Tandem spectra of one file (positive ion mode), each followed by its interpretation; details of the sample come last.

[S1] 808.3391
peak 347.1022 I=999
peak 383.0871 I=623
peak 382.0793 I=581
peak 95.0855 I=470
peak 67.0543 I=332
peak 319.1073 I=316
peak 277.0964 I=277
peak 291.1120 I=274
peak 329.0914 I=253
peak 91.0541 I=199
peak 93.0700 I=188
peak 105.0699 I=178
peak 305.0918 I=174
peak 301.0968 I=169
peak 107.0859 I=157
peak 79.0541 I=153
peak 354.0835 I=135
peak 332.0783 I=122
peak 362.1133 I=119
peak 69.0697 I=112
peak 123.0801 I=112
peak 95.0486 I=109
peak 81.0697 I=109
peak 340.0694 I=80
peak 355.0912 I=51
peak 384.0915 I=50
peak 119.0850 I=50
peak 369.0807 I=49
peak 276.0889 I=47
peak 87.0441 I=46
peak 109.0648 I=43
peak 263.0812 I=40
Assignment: Rifaximin, COC1C=COC2(C)Oc3c(C)c(O)c4c(O)c(c5c(nc6cc(C)ccn65)c4c3C2=O)NC(=O)C(C)=CC=CC(C)C(O)C(C)C(O)C(C)C(OC(C)=O)C1C or a close isomer (C43H51N3O11, [M+Na]+).
Possible structures for C43H51N3O11 [M+Na]+ (probability): Rifaximin, COC1C=COC2(C)Oc3c(C)c(O)c4c(O)c(c5c(nc6cc(C)ccn65)c4c3C2=O)NC(=O)C(C)=CC=CC(C)C(O)C(C)C(O)C(C)C(OC(C)=O)C1C 0.23; not listed 0.77

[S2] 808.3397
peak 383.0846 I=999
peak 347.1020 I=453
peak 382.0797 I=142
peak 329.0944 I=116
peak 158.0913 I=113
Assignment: Rifaximin, COC1C=COC2(C)Oc3c(C)c(O)c4c(O)c(c5c(nc6cc(C)ccn65)c4c3C2=O)NC(=O)C(C)=CC=CC(C)C(O)C(C)C(O)C(C)C(OC(C)=O)C1C or a close isomer (C43H51N3O11, [M+Na]+).
Possible structures for C43H51N3O11 [M+Na]+ (probability): Rifaximin, COC1C=COC2(C)Oc3c(C)c(O)c4c(O)c(c5c(nc6cc(C)ccn65)c4c3C2=O)NC(=O)C(C)=CC=CC(C)C(O)C(C)C(O)C(C)C(OC(C)=O)C1C 0.44; COC1C=COC2(C)Oc3c(C)c(O)c4c(O)c(c5c(nc6ccc(C)cn65)c4c3C2=O)NC(=O)C(C)=CC=CC(C)C(O)C(C)C(O)C(C)C(OC(C)=O)C1C 0.06; COC(=O)C1C(C)C(OC)C=COC2(C)Oc3c(C)c(O)c4c(O)c(c5c(nc6cc(C)ccn65)c4c3C2=O)NC(=O)C(C)=CC=CC(C)C(O)C(C)C(O)C1C 0.04; COC1C=COC2(C)Oc3c(C)c(O)c4c(O)c(c5c(nc6c(C)cccn65)c4c3C2=O)NC(=O)C(C)=CC=CC(C)C(O)C(C)C(O)C(C)C(OC(C)=O)C1C 0.04; COC1C=COC2(C)Oc3c(C)c(O)c4c(O)c(c5c(nc6cc(C)ccn65)c4c3C2=O)NC(=O)C(C)=CC=CC(C)C(O)C(C)C(OC(C)=O)C(C)C(O)C1C (in silico) 0.03; not listed 0.39
